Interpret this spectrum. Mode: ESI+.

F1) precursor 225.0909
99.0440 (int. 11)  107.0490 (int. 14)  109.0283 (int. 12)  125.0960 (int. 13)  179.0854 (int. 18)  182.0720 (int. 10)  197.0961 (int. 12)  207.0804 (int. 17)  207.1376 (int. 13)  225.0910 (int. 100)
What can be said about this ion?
Ion formula C15H13O2+; adduct and structure open. Confidence 0.99. Observed at 170 s.
Fragment ions: 225.0910 = C15H13O2+ (precursor); 207.0804 = C15H11O+ loss of H2O; 197.0961 = C14H13O+ loss of CO; 182.0720 = C13H10O+•; 179.0854 = C14H11+ loss of CH2O2; 109.0283 = C6H5O2+ loss of C9H8; 107.0490 = C7H7O+ loss of C8H6O; 99.0440 = C5H7O2+ loss of C10H6

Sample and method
Source given for the study: environmental samples
MS platform: Q Exactive
Preparation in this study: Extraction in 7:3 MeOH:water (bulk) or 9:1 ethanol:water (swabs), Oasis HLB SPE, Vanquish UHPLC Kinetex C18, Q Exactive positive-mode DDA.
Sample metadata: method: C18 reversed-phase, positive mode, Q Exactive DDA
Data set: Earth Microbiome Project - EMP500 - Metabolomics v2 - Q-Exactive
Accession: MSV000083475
